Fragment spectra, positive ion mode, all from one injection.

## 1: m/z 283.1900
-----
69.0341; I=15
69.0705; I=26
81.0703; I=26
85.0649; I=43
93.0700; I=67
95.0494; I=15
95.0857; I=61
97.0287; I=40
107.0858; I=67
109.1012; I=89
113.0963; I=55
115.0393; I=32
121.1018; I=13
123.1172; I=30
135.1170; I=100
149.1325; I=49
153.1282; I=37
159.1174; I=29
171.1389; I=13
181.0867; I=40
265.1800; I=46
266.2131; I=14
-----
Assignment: The ion is C16H27O4+. Confidence 0.98. It comes off at 288 s.
Annotated peaks: 69.0341 C4H5O+ | 69.0705 C5H9+ | 81.0703 C6H9+ | 85.0649 C5H9O+ | 93.0700 C7H9+ | 95.0494 C6H7O+ | 95.0857 C7H11+ | 97.0287 C5H5O2+ | 107.0858 C8H11+ | 109.1012 C8H13+ | 113.0963 C7H13O+ | 115.0393 C5H7O3+ | 121.1018 C9H13+ | 123.1172 C9H15+ | 135.1170 C10H15+ | 149.1325 C11H17+ | 153.1282 C10H17O+ | 171.1389 C10H19O2+ | 181.0867 C10H13O3+ | 265.1800 C16H25O3+ (loss of H2O)

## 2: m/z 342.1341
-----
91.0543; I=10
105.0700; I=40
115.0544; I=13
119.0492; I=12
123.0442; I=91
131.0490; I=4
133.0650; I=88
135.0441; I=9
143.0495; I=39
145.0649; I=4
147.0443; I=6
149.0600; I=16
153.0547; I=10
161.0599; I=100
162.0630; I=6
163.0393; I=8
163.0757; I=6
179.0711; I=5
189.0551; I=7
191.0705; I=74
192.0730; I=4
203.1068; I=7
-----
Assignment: Formula only (level 4): ion C19H20NO5+; adduct uncertain. It comes off at 289 s.
Annotated peaks: 91.0543 C7H7+ | 105.0700 C8H9+ | 115.0544 C9H7+ | 119.0492 C8H7O+ | 123.0442 C7H7O2+ | 133.0650 C9H9O+ | 135.0441 C8H7O2+ | 143.0495 C10H7O+ | 145.0649 C10H9O+ | 147.0443 C9H7O2+ | 149.0600 C9H9O2+ | 153.0547 C8H9O3+ | 161.0599 C10H9O2+ | 163.0393 C9H7O3+ | 163.0757 C10H11O2+ | 179.0711 C10H11O3+ | 189.0551 C11H9O3+ | 191.0705 C11H11O3+ | 203.1068 C13H15O2+

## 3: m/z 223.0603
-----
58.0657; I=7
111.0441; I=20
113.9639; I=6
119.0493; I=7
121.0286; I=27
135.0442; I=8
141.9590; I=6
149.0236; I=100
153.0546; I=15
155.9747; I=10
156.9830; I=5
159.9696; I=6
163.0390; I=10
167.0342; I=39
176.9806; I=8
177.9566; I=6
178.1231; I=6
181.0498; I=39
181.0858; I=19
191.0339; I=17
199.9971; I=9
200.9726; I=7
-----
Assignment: The ion is C11H11O5+. Possibly formed in the source. Confidence 1.00. It comes off at 278 s.
Annotated peaks: 111.0441 C6H7O2+ | 119.0493 C8H7O+ | 121.0286 C7H5O2+ | 135.0442 C8H7O2+ (loss of C3H4O3) | 149.0236 C8H5O3+ (loss of C3H6O2) | 153.0546 C8H9O3+ (loss of C3H2O2) | 163.0390 C9H7O3+ (loss of C2H4O2) | 167.0342 C8H7O4+ (loss of C3H4O) | 181.0498 C9H9O4+ (loss of C2H2O) | 191.0339 C10H7O4+ (loss of CH4O)

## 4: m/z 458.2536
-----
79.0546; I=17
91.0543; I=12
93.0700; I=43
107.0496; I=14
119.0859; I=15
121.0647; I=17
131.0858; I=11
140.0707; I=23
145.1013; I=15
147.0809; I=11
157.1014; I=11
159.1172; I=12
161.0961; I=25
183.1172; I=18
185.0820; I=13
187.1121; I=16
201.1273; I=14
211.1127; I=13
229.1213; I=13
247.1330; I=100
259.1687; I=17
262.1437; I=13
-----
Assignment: The ion is C26H36NO6+. Confidence 0.96. It comes off at 299 s.
Structure candidates for C26H35NO6 [M+H]+, most likely first: Lactimidomycin, CC(=CC(C)C(=O)CC(O)CC1CC(=O)NC(=O)C1)C1OC(=O)C=CCCC=CC=CC1C 0.16 | not listed 0.84
Annotated peaks: 79.0546 C6H7+ | 91.0543 C7H7+ | 93.0700 C7H9+ | 107.0496 C7H7O+ | 119.0859 C9H11+ | 121.0647 C8H9O+ | 131.0858 C10H11+ | 140.0707 C7H10NO2+ | 145.1013 C11H13+ | 147.0809 C10H11O+ | 157.1014 C12H13+ | 159.1172 C12H15+ | 161.0961 C11H13O+ | 183.1172 C14H15+ | 185.0820 C9H13O4+ | 187.1121 C13H15O+ | 201.1273 C14H17O+ | 211.1127 C15H15O+ | 247.1330 C15H19O3+ | 259.1687 C17H23O2+ | 262.1437 C15H20NO3+

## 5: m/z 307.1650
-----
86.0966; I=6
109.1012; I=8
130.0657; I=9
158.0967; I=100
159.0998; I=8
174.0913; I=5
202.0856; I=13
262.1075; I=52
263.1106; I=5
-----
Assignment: The ion is C16H23N2O4+. Confidence 0.96. It comes off at 291 s.
Annotated peaks: 86.0966 C5H12N+ | 109.1012 C8H13+ | 130.0657 C9H8N+ | 158.0967 C11H12N+ | 174.0913 C11H12NO+ | 202.0856 C12H12NO2+ | 262.1075 C14H16NO4+ (loss of C2H7N)

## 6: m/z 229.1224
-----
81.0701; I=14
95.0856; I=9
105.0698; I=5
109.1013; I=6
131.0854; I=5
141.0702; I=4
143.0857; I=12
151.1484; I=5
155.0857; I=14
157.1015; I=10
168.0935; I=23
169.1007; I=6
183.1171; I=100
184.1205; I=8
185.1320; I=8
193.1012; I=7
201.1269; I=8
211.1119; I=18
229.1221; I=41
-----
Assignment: The ion is C15H17O2+. Confidence 1.00. It comes off at 274 s.
Annotated peaks: 81.0701 C6H9+ | 95.0856 C7H11+ | 105.0698 C8H9+ | 109.1013 C8H13+ | 131.0854 C10H11+ (loss of C5H6O2) | 141.0702 C11H9+ (loss of C4H8O2) | 143.0857 C11H11+ (loss of C4H6O2) | 155.0857 C12H11+ (loss of C3H6O2) | 157.1015 C12H13+ (loss of C3H4O2) | 168.0935 C13H12+• | 169.1007 C13H13+ (loss of C2H4O2) | 183.1171 C14H15+ (loss of CH2O2) | 185.1320 C14H17+ (loss of CO2) | 193.1012 C15H13+ (loss of 2 H2O) | 201.1269 C14H17O+ (loss of CO) | 211.1119 C15H15O+ (loss of H2O) | 229.1221 C15H17O2+ precursor

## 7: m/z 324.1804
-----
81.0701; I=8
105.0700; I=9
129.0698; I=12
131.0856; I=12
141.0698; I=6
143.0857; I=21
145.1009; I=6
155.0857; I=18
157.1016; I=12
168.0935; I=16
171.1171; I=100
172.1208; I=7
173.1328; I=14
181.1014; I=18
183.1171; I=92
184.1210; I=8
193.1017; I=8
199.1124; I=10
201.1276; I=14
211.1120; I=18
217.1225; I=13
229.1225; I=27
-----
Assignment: Putatively Perymeniolide (C17H22O5, [M+NH4]+): C=C1C(=O)OC2C=C(COC(C)=O)CCC=C(CO)CCC12. It comes off at 273 s.
Annotated peaks: 81.0701 C6H9+ | 105.0700 C8H9+ | 129.0698 C10H9+ | 131.0856 C10H11+ | 141.0698 C11H9+ | 143.0857 C11H11+ | 145.1009 C11H13+ | 155.0857 C12H11+ | 157.1016 C12H13+ | 168.0935 C13H12+• | 171.1171 C13H15+ | 173.1328 C13H17+ | 181.1014 C14H13+ | 183.1171 C14H15+ | 193.1017 C15H13+ | 199.1124 C14H15O+ | 201.1276 C14H17O+ | 211.1120 C15H15O+ | 217.1225 C14H17O2+ | 229.1225 C15H17O2+ (loss of C2H9NO3)

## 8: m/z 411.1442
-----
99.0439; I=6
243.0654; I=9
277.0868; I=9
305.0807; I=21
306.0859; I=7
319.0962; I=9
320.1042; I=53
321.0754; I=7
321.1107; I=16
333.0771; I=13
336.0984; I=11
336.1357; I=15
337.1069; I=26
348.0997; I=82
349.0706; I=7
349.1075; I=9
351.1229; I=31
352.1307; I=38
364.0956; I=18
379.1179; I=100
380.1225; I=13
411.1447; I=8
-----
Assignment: The ion is C23H23O7+. Confidence 0.98. It comes off at 290 s.
Annotated peaks: 99.0439 C5H7O2+ | 243.0654 C14H11O4+ | 277.0868 C18H13O3+ | 305.0807 C19H13O4+ | 319.0962 C20H15O4+ (loss of C3H8O3) | 320.1042 C20H16O4+• | 321.0754 C19H13O5+ (loss of C4H10O2) | 333.0771 C20H13O5+ (loss of C3H10O2) | 336.0984 C20H16O5+• | 336.1357 C21H20O4+• | 337.1069 C20H17O5+ (loss of C3H6O2) | 348.0997 C21H16O5+• | 349.0706 C20H13O6+ (loss of C3H10O) | 349.1075 C21H17O5+ (loss of C2H6O2) | 351.1229 C21H19O5+ (loss of C2H4O2) | 352.1307 C21H20O5+• | 364.0956 C21H16O6+• | 379.1179 C22H19O6+ (loss of CH4O) | 411.1447 C23H23O7+ precursor

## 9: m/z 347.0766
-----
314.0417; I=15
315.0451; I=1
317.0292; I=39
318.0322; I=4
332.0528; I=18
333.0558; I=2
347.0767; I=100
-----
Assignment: The ion is C17H15O8+. Confidence 1.00. It comes off at 278 s.
Annotated peaks: 314.0417 C16H10O7+• | 317.0292 C15H9O8+ (loss of C2H6) | 332.0528 C16H12O8+• | 347.0767 C17H15O8+ precursor

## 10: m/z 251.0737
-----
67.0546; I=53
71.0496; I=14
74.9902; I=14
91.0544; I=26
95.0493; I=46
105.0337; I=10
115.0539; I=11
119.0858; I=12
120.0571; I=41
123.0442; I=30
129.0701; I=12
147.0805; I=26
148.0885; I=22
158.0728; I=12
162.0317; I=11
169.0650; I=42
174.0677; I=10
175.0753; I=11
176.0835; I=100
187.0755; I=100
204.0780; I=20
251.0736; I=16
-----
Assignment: Tentative composition C13H15O3S+. Confidence 0.70. It comes off at 279 s.
Annotated peaks: 67.0546 C5H7+ | 71.0496 C4H7O+ | 74.9902 C2H3OS+ | 91.0544 C7H7+ | 95.0493 C6H7O+ | 105.0337 C7H5O+ | 115.0539 C9H7+ | 119.0858 C9H11+ | 120.0571 C8H8O+• | 123.0442 C7H7O2+ | 129.0701 C10H9+ | 147.0805 C10H11O+ | 148.0885 C10H12O+• | 158.0728 C11H10O+• | 162.0317 C9H6O3+• | 169.0650 C12H9O+ (loss of CH6O2S) | 175.0753 C11H11O2+ (loss of C2H4OS) | 176.0835 C11H12O2+• | 187.0755 C12H11O2+ (loss of CH4OS) | 204.0780 C12H12O3+• | 251.0736 C13H15O3S+ precursor

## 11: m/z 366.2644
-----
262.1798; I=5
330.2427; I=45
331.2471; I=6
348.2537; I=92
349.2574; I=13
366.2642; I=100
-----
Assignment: C21H36NO4+; most likely C21H35NO4 as [M+H]+. No structure assigned. Confidence 0.78. It comes off at 294 s.
Annotated peaks: 262.1798 C16H24NO2+ | 330.2427 C21H32NO2+ (loss of 2 H2O) | 348.2537 C21H34NO3+ (loss of H2O) | 366.2642 C21H36NO4+ precursor

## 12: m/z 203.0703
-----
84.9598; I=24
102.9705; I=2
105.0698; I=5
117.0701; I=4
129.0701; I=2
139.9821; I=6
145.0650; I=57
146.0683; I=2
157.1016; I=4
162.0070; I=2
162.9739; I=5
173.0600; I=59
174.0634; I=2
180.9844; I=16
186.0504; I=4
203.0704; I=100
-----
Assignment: The ion is C12H11O3+. Confidence 0.97. It comes off at 283 s.
Annotated peaks: 105.0698 C8H9+ (loss of C4H2O3) | 117.0701 C9H9+ (loss of C3H2O3) | 145.0650 C10H9O+ (loss of C2H2O2) | 173.0600 C11H9O2+ (loss of CH2O) | 203.0704 C12H11O3+ precursor

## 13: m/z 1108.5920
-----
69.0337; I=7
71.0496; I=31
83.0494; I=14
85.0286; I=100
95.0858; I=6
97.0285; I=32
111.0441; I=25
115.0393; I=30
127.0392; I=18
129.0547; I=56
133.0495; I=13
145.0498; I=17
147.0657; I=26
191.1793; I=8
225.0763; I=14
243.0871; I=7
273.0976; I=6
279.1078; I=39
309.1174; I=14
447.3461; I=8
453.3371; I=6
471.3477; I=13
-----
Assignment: C53H90NO23+; most likely C53H86O23 as [M+NH4]+. No structure assigned. Confidence 0.95. It comes off at 293 s.
Structure candidates for C53H86O23 [M+NH4]+, most likely first: CC1OC(OC2C(OC(=O)C34CCC(C)(C)CC3C3=CCC5C6(C)CC(O)C(OC7OC(CO)C(O)C(O)C7O)C(C)(CO)C6CCC5(C)C3(C)CC4)OC(CO)C(O)C2O)C(O)C(O)C1OC1OCC(O)C(O)C1O 0.12 | not listed 0.88
Annotated peaks: 69.0337 C4H5O+ | 71.0496 C4H7O+ | 83.0494 C5H7O+ | 85.0286 C4H5O2+ | 95.0858 C7H11+ | 97.0285 C5H5O2+ | 111.0441 C6H7O2+ | 115.0393 C5H7O3+ | 127.0392 C6H7O3+ | 129.0547 C6H9O3+ | 133.0495 C5H9O4+ | 145.0498 C6H9O4+ | 147.0657 C6H11O4+ | 191.1793 C14H23+ | 225.0763 C11H13O5+ | 243.0871 C11H15O6+ | 273.0976 C12H17O7+ | 279.1078 C11H19O8+ | 309.1174 C12H21O9+ | 447.3461 C28H47O4+ | 453.3371 C30H45O3+ | 471.3477 C30H47O4+

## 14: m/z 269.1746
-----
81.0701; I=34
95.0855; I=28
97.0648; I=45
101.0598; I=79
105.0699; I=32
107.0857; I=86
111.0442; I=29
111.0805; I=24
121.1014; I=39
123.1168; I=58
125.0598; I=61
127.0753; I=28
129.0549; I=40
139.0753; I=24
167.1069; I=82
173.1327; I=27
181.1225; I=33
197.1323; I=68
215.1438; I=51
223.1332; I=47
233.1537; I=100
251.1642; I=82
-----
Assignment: The ion is C15H25O4+. Confidence 1.00. It comes off at 288 s.
Annotated peaks: 81.0701 C6H9+ | 95.0855 C7H11+ | 97.0648 C6H9O+ | 101.0598 C5H9O2+ | 105.0699 C8H9+ | 107.0857 C8H11+ | 111.0442 C6H7O2+ | 111.0805 C7H11O+ | 121.1014 C9H13+ | 123.1168 C9H15+ | 125.0598 C7H9O2+ | 127.0753 C7H11O2+ | 129.0549 C6H9O3+ | 139.0753 C8H11O2+ | 167.1069 C10H15O2+ | 173.1327 C13H17+ (loss of C2H8O4) | 181.1225 C11H17O2+ (loss of C4H8O2) | 197.1323 C15H17+ (loss of H8O4) | 215.1438 C15H19O+ (loss of 3 H2O) | 223.1332 C13H19O3+ (loss of C2H6O) | 233.1537 C15H21O2+ (loss of 2 H2O) | 251.1642 C15H23O3+ (loss of H2O)

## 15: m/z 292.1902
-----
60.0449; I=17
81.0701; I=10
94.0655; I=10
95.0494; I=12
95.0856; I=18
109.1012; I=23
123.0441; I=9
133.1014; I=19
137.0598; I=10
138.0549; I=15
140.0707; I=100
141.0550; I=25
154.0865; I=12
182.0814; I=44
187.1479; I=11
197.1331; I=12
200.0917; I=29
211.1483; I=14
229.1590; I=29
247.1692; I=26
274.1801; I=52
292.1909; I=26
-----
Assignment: Tentative composition C17H26NO3+. Confidence 0.83. It comes off at 297 s.
Annotated peaks: 60.0449 C2H6NO+ | 81.0701 C6H9+ | 94.0655 C6H8N+ | 95.0494 C6H7O+ | 95.0856 C7H11+ | 109.1012 C8H13+ | 123.0441 C7H7O2+ | 133.1014 C10H13+ | 137.0598 C8H9O2+ | 138.0549 C7H8NO2+ | 140.0707 C7H10NO2+ | 141.0550 C7H9O3+ | 154.0865 C8H12NO2+ | 182.0814 C9H12NO3+ | 187.1479 C14H19+ | 197.1331 C15H17+ (loss of C2H9NO3) | 211.1483 C16H19+ (loss of CH7NO3) | 229.1590 C16H21O+ (loss of CH5NO2) | 247.1692 C16H23O2+ (loss of CH3NO) | 274.1801 C17H24NO2+ (loss of H2O) | 292.1909 C17H26NO3+ precursor

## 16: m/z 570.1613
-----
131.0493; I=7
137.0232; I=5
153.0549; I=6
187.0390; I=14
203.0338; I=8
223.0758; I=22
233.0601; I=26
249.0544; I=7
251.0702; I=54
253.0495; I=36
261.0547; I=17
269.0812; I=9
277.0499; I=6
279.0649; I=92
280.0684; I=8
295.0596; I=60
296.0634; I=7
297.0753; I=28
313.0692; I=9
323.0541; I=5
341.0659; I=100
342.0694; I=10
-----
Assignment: C28H28NO12+; most likely C28H24O12 as [M+NH4]+. No structure assigned. Class: 2-arylbenzofuran flavonoids. Confidence 0.98. It comes off at 281 s.
Annotated peaks: 131.0493 C9H7O+ | 137.0232 C7H5O3+ | 153.0549 C8H9O3+ | 187.0390 C11H7O3+ | 203.0338 C11H7O4+ | 223.0758 C15H11O2+ | 233.0601 C16H9O2+ | 249.0544 C16H9O3+ | 251.0702 C16H11O3+ | 253.0495 C15H9O4+ | 261.0547 C17H9O3+ | 269.0812 C16H13O4+ | 277.0499 C17H9O4+ | 279.0649 C17H11O4+ | 295.0596 C17H11O5+ | 297.0753 C17H13O5+ | 341.0659 C18H13O7+

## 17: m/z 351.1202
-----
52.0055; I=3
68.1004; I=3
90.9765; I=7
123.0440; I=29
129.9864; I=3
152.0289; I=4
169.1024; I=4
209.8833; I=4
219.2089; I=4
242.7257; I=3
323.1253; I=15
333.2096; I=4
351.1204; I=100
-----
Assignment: The ion is C19H20NaO5+. This ion alone may not settle the call. Confidence 0.95. It comes off at 284 s.
Annotated peaks: 123.0440 C7H7O2+ | 323.1253 C18H20NaO4+ (loss of CO) | 351.1204 C19H20NaO5+ precursor

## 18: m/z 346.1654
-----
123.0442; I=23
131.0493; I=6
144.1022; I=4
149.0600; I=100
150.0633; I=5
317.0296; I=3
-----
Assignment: The ion is C19H24NO5+. Confidence 1.00. It comes off at 288 s.
Annotated peaks: 123.0442 C7H7O2+ | 131.0493 C9H7O+ | 149.0600 C9H9O2+

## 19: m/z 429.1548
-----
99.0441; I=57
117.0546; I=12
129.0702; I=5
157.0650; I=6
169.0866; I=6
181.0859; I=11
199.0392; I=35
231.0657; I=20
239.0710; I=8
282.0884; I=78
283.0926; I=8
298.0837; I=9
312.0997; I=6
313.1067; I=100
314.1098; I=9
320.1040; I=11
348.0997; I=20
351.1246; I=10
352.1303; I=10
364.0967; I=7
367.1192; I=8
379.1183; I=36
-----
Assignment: The ion is C23H25O8+. Confidence 0.98. It comes off at 290 s.
Structure candidates, most likely first: COC(=O)C1C(c2cc(OC)c(OC)c(OC)c2)c2cc3c(cc2C(O)C1CO)OCO3 as [M+H-H2O]+ 0.26 | COc1cc(C2c3cc4c(cc3C(OC)C3COC(=O)C23)OCO4)cc(OC)c1OC as [M+H]+ 0.13 | COc1cc(C2c3cc4c(cc3C(OC)C3C(=O)OCC23)OCO4)cc(OC)c1OC as [M+H]+ 0.08 | not listed 0.53
Annotated peaks: 99.0441 C5H7O2+ | 117.0546 C5H9O3+ | 129.0702 C10H9+ | 157.0650 C11H9O+ | 169.0866 C9H13O3+ | 181.0859 C10H13O3+ | 199.0392 C12H7O3+ | 231.0657 C13H11O4+ | 239.0710 C15H11O3+ | 282.0884 C17H14O4+• | 313.1067 C18H17O5+ | 320.1040 C20H16O4+• | 348.0997 C21H16O5+• | 367.1192 C21H19O6+ (loss of C2H6O2) | 379.1183 C22H19O6+ (loss of CH6O2)

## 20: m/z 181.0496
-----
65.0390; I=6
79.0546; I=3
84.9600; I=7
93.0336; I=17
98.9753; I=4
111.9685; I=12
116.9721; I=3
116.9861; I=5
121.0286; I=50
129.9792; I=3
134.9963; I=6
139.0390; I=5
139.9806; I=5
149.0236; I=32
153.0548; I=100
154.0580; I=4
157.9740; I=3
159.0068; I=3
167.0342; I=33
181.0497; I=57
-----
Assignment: The ion is C9H9O4+. Confidence 0.99. It comes off at 278 s.
Annotated peaks: 65.0390 C5H5+ | 93.0336 C6H5O+ (loss of C3H4O3) | 121.0286 C7H5O2+ (loss of C2H4O2) | 139.0390 C7H7O3+ (loss of C2H2O) | 149.0236 C8H5O3+ (loss of CH4O) | 153.0548 C8H9O3+ (loss of CO) | 167.0342 C8H7O4+ (loss of CH2) | 181.0497 C9H9O4+ precursor

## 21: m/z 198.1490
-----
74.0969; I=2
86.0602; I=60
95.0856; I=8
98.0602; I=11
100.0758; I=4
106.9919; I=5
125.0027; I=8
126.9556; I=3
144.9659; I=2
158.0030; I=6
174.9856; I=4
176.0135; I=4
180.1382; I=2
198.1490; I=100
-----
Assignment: The ion is C11H20NO2+. Confidence 0.99. It comes off at 273 s.
Annotated peaks: 86.0602 C4H8NO+ | 95.0856 C7H11+ | 98.0602 C5H8NO+ | 100.0758 C5H10NO+ (loss of C6H10O) | 198.1490 C11H20NO2+ precursor

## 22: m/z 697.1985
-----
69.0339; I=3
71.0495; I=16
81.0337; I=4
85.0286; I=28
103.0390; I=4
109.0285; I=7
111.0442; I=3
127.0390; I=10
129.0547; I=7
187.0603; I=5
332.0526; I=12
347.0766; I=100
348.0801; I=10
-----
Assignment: The ion is C31H37O18+. Confidence 1.00. It comes off at 270 s.
Annotated peaks: 71.0495 C4H7O+ | 85.0286 C4H5O2+ | 103.0390 C4H7O3+ | 109.0285 C6H5O2+ | 127.0390 C6H7O3+ | 129.0547 C6H9O3+ | 187.0603 C8H11O5+ | 332.0526 C16H12O8+• | 347.0766 C17H15O8+

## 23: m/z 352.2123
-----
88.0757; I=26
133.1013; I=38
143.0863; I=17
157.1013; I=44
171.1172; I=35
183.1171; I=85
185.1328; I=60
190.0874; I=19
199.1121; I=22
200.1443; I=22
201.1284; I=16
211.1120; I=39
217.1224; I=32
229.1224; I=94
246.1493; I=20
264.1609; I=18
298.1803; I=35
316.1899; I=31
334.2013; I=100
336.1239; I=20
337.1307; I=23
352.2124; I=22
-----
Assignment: C19H30NO5+; most likely C19H29NO5 as [M+H]+. No structure assigned. Class: Prenol lipids. Confidence 0.81. It comes off at 275 s.
Annotated peaks: 88.0757 C4H10NO+ | 133.1013 C10H13+ | 143.0863 C11H11+ | 157.1013 C12H13+ | 171.1172 C13H15+ | 183.1171 C14H15+ | 185.1328 C14H17+ | 190.0874 C11H12NO2+ | 200.1443 C14H18N+ | 201.1284 C14H17O+ | 217.1224 C14H17O2+ | 246.1493 C15H20NO2+ | 298.1803 C19H24NO2+ (loss of 3 H2O) | 316.1899 C19H26NO3+ (loss of 2 H2O) | 334.2013 C19H28NO4+ (loss of H2O) | 352.2124 C19H30NO5+ precursor

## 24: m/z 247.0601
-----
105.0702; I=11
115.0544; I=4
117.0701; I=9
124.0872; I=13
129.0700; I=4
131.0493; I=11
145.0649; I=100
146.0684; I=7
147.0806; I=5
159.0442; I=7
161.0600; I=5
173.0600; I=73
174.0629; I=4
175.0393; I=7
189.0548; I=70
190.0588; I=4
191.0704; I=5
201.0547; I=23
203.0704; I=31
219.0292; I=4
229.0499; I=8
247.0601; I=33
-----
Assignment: The ion is C13H11O5+. Confidence 0.99. It comes off at 280 s.
Annotated peaks: 117.0701 C9H9+ | 131.0493 C9H7O+ | 145.0649 C10H9O+ | 147.0806 C10H11O+ (loss of C3O4) | 159.0442 C10H7O2+ (loss of C3H4O3) | 161.0600 C10H9O2+ (loss of C3H2O3) | 173.0600 C11H9O2+ (loss of C2H2O3) | 175.0393 C10H7O3+ (loss of C3H4O2) | 189.0548 C11H9O3+ (loss of C2H2O2) | 191.0704 C11H11O3+ (loss of C2O2) | 201.0547 C12H9O3+ (loss of CH2O2) | 203.0704 C12H11O3+ (loss of CO2) | 229.0499 C13H9O4+ (loss of H2O) | 247.0601 C13H11O5+ precursor

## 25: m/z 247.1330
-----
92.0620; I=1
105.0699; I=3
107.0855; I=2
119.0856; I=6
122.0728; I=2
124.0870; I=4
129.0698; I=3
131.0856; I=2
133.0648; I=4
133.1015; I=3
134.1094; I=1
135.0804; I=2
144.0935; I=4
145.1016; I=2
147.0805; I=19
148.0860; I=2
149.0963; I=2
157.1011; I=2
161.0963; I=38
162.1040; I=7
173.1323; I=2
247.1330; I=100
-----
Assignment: The ion is C15H19O3+. Confidence 1.00. It comes off at 295 s.
Annotated peaks: 105.0699 C8H9+ | 107.0855 C8H11+ | 119.0856 C9H11+ | 129.0698 C10H9+ | 131.0856 C10H11+ | 133.0648 C9H9O+ | 133.1015 C10H13+ | 135.0804 C9H11O+ | 145.1016 C11H13+ | 147.0805 C10H11O+ | 157.1011 C12H13+ (loss of C3H6O3) | 161.0963 C11H13O+ (loss of C4H6O2) | 162.1040 C11H14O+• | 173.1323 C13H17+ (loss of C2H2O3) | 247.1330 C15H19O3+ precursor

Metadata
Mass spectrometer: Q-Exactive plus
Sample metadata: run type: standard; method: MS1 resolution 35K, TOP4; dose: concentration level 1; material: NIH standard mixture
Data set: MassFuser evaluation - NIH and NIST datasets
